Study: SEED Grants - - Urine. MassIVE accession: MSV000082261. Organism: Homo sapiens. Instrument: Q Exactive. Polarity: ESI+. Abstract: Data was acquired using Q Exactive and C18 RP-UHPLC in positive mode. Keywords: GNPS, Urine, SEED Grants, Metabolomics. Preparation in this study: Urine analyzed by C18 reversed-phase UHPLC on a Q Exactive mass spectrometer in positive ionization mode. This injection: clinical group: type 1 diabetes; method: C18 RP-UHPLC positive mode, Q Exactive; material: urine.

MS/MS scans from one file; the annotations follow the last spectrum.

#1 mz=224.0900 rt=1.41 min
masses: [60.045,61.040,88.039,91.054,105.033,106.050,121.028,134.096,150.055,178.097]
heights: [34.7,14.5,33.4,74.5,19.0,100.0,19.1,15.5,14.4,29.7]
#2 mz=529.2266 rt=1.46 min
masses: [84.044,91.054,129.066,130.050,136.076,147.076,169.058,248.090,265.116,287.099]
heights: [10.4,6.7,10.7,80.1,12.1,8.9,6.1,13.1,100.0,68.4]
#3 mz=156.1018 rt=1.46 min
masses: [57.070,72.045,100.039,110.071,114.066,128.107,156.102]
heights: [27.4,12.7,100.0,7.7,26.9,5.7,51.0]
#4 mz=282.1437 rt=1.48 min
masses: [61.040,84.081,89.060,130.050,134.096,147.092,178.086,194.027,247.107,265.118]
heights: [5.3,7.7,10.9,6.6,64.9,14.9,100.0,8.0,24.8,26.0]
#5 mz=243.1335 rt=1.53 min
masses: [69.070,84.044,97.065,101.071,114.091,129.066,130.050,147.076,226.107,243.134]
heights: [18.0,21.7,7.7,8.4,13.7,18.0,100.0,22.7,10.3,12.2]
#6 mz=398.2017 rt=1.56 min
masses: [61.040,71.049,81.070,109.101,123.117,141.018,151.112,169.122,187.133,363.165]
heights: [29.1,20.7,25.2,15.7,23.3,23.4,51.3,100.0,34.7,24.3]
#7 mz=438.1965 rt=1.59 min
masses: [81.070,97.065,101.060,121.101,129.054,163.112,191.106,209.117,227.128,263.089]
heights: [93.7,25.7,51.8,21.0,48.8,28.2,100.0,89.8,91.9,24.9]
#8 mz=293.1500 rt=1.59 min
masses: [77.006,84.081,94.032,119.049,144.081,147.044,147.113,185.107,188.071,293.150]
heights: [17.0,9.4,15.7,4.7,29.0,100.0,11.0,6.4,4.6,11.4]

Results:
1 (224.0900): Ion formula C11H14NO4+; adduct and structure open. Estimated probability 1.00.
Fragment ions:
  60.045 = C2H6NO+
  88.039 = C3H6NO2+
  91.054 = C7H7+
  105.033 = C7H5O+
  106.050 = C3H8NO3+
  121.028 = C7H5O2+
  134.096 = C9H12N+ (C2H2O4 lost)
  150.055 = C8H8NO2+ (C3H6O2 lost)
2 (529.2266): Ion formula C26H33N4O8+; adduct and structure open. Class: Carboxylic acids and derivatives.
Fragment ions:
  84.044 = C4H6NO+
  91.054 = C7H7+
  129.066 = C5H9N2O2+
  130.050 = C5H8NO3+
  136.076 = C8H10NO+
  147.076 = C5H11N2O3+
  248.090 = C11H12N4O3+•
3 (156.1018): Ion formula C8H14NO2+; adduct and structure open.
Fragment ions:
  57.070 = C4H9+ (C4H5NO2 lost)
  72.045 = C3H6NO+ (C5H8O lost)
  100.039 = C4H6NO2+ (C4H8 lost)
  128.107 = C7H14NO+ (CO lost)
  156.102 = C8H14NO2+ (precursor)
4 (282.1437): Likely formula C13H16N2O4 ([M+NH4]+, ion C13H20N3O4+). Class: Carboxylic acids and derivatives. Estimated probability 0.93.
Fragment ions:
  84.081 = C5H10N+
  89.060 = C4H9O2+
  130.050 = C5H8NO3+
  134.096 = C9H12N+
  147.092 = C9H11N2+
  178.086 = C10H12NO2+
  247.107 = C13H15N2O3+ (H2O + NH3 lost)
  265.118 = C13H17N2O4+ (NH3 lost)
5 (243.1335): Likely formula C11H18N2O4 ([M+H]+, ion C11H19N2O4+). Estimated probability 0.74.
Fragment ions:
  69.070 = C5H9+
  84.044 = C4H6NO+
  97.065 = C6H9O+
  101.071 = C4H9N2O+
  114.091 = C6H12NO+
  129.066 = C5H9N2O2+
  130.050 = C5H8NO3+
  147.076 = C5H11N2O3+ (C6H8O lost)
  226.107 = C11H16NO4+ (NH3 lost)
  243.134 = C11H19N2O4+ (precursor)
6 (398.2017): Likely formula C16H28O10 ([M+NH4]+, ion C16H32NO10+).
Fragment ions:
  71.049 = C4H7O+
  81.070 = C6H9+
  109.101 = C8H13+
  123.117 = C9H15+
  141.018 = C6H5O4+
  151.112 = C10H15O+
  169.122 = C10H17O2+
  187.133 = C10H19O3+
  363.165 = C16H27O9+ (H2O + NH3 lost)
7 (438.1965): Likely formula C18H28O11 ([M+NH4]+, ion C18H32NO11+). Estimated probability 0.99.
Fragment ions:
  81.070 = C6H9+
  97.065 = C6H9O+
  101.060 = C5H9O2+
  121.101 = C9H13+
  129.054 = C6H9O3+
  163.112 = C11H15O+
  191.106 = C12H15O2+
  209.117 = C12H17O3+
  227.128 = C12H19O4+
8 (293.1500): Likely formula C15H20N2O4 ([M+H]+, ion C15H21N2O4+). Estimated probability 0.96.
Fragment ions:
  84.081 = C5H10N+
  119.049 = C8H7O+
  144.081 = C10H10N+
  147.044 = C9H7O2+
  147.113 = C6H15N2O2+
  185.107 = C12H13N2+
  188.071 = C11H10NO2+
  293.150 = C15H21N2O4+ (precursor)
